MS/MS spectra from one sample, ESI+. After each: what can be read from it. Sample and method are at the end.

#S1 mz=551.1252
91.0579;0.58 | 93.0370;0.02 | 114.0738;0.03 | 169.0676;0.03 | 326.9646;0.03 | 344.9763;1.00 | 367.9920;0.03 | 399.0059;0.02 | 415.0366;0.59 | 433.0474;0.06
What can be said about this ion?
Not annotated. Eluted at 664 s.

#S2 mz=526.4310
85.1017;0.13 C6H13+ | 89.0603;1.00 | 111.1178;0.05 C8H15+ | 113.1319;0.04 | 117.0912;0.07 C6H13O2+ | 133.0861;0.59 | 177.1126;0.12 | 271.2650;0.07 | 315.2859;0.05 | 327.2024;0.13 C14H31O8+ (C13H29N lost) | 359.0289;0.11 | 388.1448;0.04 | 509.4033;0.13
Annotation?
C27H60NO8+; most likely C27H56O8 as [M+NH4]+. No structure assigned. Likely class: Organooxygen compounds. Estimated probability 0.95. Eluted at 665 s.
Structure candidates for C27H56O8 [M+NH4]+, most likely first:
- CCCCCCCCCCCCCOCCOCCOCCOCCOCCOCCOCCO, p=0.19
- CCCCCCCCCCCC(C)OCCOCCOCCOCCOCCOCCOCCO (in silico), p=0.10
- none of these, p=0.71

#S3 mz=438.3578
81.0705;0.17 C6H9+ | 83.0862;0.13 C6H11+ | 85.1018;0.14 C6H13+ | 86.0970;0.99 C5H12N+ | 89.0602;1.00 | 95.0860;0.26 C7H11+ | 97.1016;0.13 C7H13+ | 109.1015;0.25 C8H13+ | 123.1171;0.20 C9H15+ | 133.0860;0.63 | 135.1168;0.11 C10H15+ | 137.1325;0.11 C10H17+ | 149.1324;0.08 C11H17+ | 177.1121;0.11 | 191.1795;0.11 C14H23+ | 239.1487;0.31 | 261.2581;0.09 C19H33+ (C7H15NO4 lost) | 279.2686;0.10 C19H35O+ (C7H13NO3 lost) | 392.3520;0.08 C25H46NO2+ (CH2O2 lost) | 420.3472;0.52 C26H46NO3+ (H2O lost) | 421.3526;0.26 | 438.3577;0.26 precursor
Best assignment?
The ion is C26H48NO4+. Estimated probability 0.96. Eluted at 666 s.

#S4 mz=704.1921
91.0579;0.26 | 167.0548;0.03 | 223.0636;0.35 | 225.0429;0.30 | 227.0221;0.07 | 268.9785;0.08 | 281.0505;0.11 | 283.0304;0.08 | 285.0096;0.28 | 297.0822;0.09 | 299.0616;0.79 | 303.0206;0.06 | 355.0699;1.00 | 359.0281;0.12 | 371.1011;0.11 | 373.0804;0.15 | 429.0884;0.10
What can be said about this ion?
No annotation. Eluted at 667 s.

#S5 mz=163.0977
81.0454;0.33 C4H5N2+ (C4H6N2 lost) | 82.0532;0.39 | 95.0610;0.12 C5H7N2+ (C3H4N2 lost) | 97.0765;0.18 C5H9N2+ (C3H2N2 lost) | 98.0715;0.02 | 120.0558;0.03 | 121.0761;0.05 C7H9N2+ (CH2N2 lost) | 122.0715;1.00 C6H8N3+ (C2H3N lost) | 123.0794;0.36 C6H9N3+• | 136.0870;0.43 C7H10N3+ (HCN lost) | 140.0818;0.15 | 146.0714;0.03 | 163.0979;0.84 precursor
Annotation?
The ion is C8H11N4+. Estimated probability 1.00. Eluted at 671 s.

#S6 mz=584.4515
89.0602;0.37 | 133.0860;0.28 | 133.1016;0.11 C10H13+ | 161.0960;0.41 C11H13O+ | 163.0749;0.28 C10H11O2+ | 177.0907;0.18 C11H13O2+ | 179.1068;0.13 C11H15O2+ | 181.0493;0.20 C9H9O4+ | 189.0909;0.10 C12H13O2+ | 193.1225;0.13 C12H17O2+ | 205.0859;0.42 C12H13O3+ | 219.1015;0.64 C13H15O3+ | 221.1178;0.14 C13H17O3+ | 223.0967;0.25 C12H15O4+ | 237.1116;0.42 | 247.0972;0.19 C14H15O4+ | 265.1061;0.42 | 279.1226;0.36 C15H19O5+ | 283.1169;0.36 | 297.1331;1.00 C15H21O6+ | 371.2258;0.09 | 535.3961;0.27
Which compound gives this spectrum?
C33H62NO7+; most likely C33H58O7 as [M+NH4]+. No structure assigned. Estimated probability 0.92. Eluted at 673 s.

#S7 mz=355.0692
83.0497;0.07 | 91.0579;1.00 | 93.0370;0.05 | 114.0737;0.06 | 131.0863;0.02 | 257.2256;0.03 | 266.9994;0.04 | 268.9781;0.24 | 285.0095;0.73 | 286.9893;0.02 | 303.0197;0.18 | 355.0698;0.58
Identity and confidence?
Not annotated. Eluted at 674 s.

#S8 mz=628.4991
83.0860;0.03 C6H11+ | 85.1017;0.15 C6H13+ | 87.0446;0.06 C4H7O2+ | 89.0602;1.00 C4H9O2+ | 97.1017;0.06 C7H13+ | 111.1171;0.04 C8H15+ | 117.0913;0.08 C6H13O2+ | 125.1327;0.02 C9H17+ | 133.0860;0.60 C6H13O3+ | 177.1122;0.17 C8H17O4+ | 221.1384;0.03 C10H21O5+ | 285.2785;0.06 C18H37O2+ | 329.3030;0.04 | 415.2540;0.04 C18H39O10+ | 611.4700;0.07 | 628.4970;0.02 precursor
What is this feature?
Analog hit: Polidocanol | CCCCCCCCCCCCOCCOCCOCCOCCOCCOCCOCCOCCOCCO | [M+NH4]+ | delta +28.0313 | +C2H4. So [M+NH4]+ of C32H66O10. Reads as C2H4 more (chain two carbons longer, or two methyls). Eluted at 675 s.

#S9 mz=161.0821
79.0298;0.14 C4H3N2+ (C4H6N2 lost) | 92.0500;0.02 | 93.0452;0.24 C5H5N2+ (C3H4N2 lost) | 95.0609;0.04 C5H7N2+ (C3H2N2 lost) | 96.0447;0.03 | 107.0608;0.05 C6H7N2+ (C2H2N2 lost) | 108.0555;0.02 | 111.0554;0.03 | 119.0605;0.04 C7H7N2+ (CH2N2 lost) | 120.0559;0.70 C6H6N3+ (C2H3N lost) | 121.0638;0.70 C6H7N3+• | 134.0718;0.16 C7H8N3+ (HCN lost) | 138.0663;0.21 | 139.0701;0.02 | 144.0558;0.02 | 161.0823;1.00 precursor
What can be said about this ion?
The ion is C8H9N4+. Estimated probability 1.00. Eluted at 676 s.

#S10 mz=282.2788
81.0705;0.24 C6H9+ | 83.0862;0.38 C6H11+ (C12H25NO lost) | 93.0704;0.12 C7H9+ (C11H27NO lost) | 95.0860;0.27 C7H11+ (C11H25NO lost) | 97.0653;0.14 C6H9O+ (C12H27N lost) | 97.1017;0.42 C7H13+ (C11H23NO lost) | 100.0762;0.14 C5H10NO+ (C13H26 lost) | 107.0860;0.12 C8H11+ (C10H25NO lost) | 109.1016;0.18 C8H13+ (C10H23NO lost) | 111.0809;0.11 C7H11O+ (C11H25N lost) | 111.1172;0.21 C8H15+ (C10H21NO lost) | 114.0917;0.17 C6H12NO+ (C12H24 lost) | 121.1015;0.19 C9H13+ (C9H23NO lost) | 125.0963;0.09 C8H13O+ (C10H23N lost) | 128.1071;0.10 C7H14NO+ (C11H22 lost) | 135.1170;0.24 C10H15+ (C8H21NO lost) | 149.1326;0.20 C11H17+ (C7H19NO lost) | 163.1483;0.11 | 177.1641;0.08 | 247.2420;0.39 C18H31+ (H2O + NH3 lost) | 265.2527;0.35 C18H33O+ (NH3 lost) | 282.2791;1.00 precursor
Best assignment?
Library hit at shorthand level: FA 18:1 amide | C18H35NO | [M+H]+. (fatty acid amide). Eluted at 678 s.

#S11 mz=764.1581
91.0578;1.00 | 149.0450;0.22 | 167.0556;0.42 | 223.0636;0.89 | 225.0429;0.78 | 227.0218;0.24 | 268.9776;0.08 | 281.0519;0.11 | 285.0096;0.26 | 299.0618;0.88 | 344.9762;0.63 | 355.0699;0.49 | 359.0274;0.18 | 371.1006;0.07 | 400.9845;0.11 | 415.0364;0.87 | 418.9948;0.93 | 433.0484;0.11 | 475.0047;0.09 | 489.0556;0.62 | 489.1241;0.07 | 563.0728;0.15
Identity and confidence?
No annotation. Eluted at 678 s.

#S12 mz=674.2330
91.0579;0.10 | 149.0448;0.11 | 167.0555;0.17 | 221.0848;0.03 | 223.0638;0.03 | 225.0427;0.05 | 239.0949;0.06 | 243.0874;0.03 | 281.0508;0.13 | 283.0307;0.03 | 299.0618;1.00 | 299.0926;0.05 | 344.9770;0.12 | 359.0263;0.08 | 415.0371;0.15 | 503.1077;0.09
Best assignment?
No confident match or formula. Eluted at 686 s.

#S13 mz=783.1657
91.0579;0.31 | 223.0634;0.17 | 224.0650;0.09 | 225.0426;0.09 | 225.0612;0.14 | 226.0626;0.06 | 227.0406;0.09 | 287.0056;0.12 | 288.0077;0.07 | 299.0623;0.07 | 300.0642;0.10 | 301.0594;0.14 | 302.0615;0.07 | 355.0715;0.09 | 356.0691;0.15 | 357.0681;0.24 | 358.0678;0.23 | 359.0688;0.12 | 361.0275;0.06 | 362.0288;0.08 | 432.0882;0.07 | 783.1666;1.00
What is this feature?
No confident match or formula. Eluted at 689 s.

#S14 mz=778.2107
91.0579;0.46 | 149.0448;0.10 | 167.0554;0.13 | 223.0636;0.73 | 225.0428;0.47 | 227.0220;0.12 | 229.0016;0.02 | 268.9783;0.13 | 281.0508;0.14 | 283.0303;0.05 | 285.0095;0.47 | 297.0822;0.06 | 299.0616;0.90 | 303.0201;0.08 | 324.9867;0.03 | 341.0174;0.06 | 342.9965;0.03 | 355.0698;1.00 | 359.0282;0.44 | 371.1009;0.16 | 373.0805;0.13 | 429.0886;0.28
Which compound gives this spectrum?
No confident match or formula. Eluted at 690 s.

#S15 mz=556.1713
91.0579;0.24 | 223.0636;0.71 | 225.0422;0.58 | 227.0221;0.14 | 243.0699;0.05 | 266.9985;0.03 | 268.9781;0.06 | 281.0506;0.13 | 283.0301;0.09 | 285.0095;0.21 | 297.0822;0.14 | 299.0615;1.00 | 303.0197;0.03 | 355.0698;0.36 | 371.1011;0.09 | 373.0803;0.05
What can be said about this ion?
No annotation. Eluted at 691 s.

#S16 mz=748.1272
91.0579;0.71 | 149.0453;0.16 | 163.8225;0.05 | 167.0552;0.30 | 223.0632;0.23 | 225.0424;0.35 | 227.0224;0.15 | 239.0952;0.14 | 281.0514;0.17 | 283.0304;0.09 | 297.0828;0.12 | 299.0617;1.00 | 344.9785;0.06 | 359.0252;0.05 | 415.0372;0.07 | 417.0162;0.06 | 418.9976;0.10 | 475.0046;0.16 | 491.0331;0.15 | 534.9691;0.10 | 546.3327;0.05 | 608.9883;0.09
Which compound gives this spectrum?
No annotation. Eluted at 692 s.

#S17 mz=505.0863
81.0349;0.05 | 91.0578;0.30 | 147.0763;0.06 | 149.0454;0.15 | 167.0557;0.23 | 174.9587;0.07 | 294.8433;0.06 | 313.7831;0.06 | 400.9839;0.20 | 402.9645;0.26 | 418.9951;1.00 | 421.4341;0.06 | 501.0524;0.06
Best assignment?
No confident match or formula. Eluted at 693 s.

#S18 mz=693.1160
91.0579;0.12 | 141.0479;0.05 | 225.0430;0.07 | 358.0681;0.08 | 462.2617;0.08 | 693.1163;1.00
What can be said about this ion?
Unassigned. Eluted at 694 s.

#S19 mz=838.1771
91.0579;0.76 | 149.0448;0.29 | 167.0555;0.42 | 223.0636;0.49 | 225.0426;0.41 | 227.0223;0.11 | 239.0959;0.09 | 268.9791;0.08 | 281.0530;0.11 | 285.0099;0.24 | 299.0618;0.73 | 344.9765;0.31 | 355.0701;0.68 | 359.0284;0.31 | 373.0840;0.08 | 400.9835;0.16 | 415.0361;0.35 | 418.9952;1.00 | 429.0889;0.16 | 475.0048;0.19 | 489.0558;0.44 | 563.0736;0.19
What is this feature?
Not annotated. Eluted at 694 s.

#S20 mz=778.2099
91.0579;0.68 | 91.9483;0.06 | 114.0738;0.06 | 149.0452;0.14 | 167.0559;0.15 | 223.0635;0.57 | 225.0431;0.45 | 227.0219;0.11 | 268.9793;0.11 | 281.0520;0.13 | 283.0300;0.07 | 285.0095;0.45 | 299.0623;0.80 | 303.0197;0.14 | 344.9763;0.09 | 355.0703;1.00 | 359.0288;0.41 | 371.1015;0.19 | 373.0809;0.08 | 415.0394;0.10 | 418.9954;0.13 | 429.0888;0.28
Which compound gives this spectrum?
No annotation. Eluted at 695 s.

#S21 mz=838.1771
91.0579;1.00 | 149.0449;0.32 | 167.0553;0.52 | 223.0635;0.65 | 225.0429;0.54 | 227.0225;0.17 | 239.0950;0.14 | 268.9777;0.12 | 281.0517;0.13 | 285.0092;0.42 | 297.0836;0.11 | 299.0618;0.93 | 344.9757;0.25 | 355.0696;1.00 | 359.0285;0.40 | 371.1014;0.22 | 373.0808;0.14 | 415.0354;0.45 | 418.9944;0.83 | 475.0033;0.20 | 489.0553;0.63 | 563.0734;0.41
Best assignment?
Not annotated. Eluted at 700 s.

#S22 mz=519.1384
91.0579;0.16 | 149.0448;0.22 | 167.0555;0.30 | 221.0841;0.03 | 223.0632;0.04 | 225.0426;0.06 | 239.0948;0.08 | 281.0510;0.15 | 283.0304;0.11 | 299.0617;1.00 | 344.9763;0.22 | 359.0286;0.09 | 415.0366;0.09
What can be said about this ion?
Not annotated. Eluted at 701 s.

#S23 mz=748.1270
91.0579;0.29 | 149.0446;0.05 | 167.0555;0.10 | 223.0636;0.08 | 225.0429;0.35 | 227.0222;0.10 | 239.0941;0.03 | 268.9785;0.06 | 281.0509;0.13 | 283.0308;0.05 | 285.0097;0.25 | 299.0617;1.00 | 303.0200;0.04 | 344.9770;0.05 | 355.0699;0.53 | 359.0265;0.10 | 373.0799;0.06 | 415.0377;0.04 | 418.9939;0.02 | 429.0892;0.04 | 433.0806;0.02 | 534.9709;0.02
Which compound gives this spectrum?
Unknown. Eluted at 702 s.

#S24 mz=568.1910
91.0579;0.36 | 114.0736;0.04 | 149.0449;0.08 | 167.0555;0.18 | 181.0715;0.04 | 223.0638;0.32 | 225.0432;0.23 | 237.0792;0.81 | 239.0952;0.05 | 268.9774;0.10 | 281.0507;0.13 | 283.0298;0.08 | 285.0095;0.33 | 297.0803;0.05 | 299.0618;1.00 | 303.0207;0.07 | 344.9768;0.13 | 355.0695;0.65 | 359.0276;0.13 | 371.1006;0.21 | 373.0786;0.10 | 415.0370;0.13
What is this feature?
Unassigned. Eluted at 702 s.

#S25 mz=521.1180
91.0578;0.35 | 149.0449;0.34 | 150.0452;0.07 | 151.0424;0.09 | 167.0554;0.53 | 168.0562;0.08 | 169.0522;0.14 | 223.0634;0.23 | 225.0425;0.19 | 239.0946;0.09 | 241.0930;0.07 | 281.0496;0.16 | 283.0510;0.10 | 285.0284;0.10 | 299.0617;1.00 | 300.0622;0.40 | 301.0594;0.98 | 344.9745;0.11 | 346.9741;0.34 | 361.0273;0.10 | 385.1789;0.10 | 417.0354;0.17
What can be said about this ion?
Unknown. Eluted at 704 s.

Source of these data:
Source given for the study: environmental samples
MS platform: Q Exactive
Setting: nearshore
Depth (m): 15
Method: C18 reverse phase, Q Exactive
Extract: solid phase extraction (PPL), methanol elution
Material: seawater dissolved organic matter
Study: DOM samples from Aruba 2019
MassIVE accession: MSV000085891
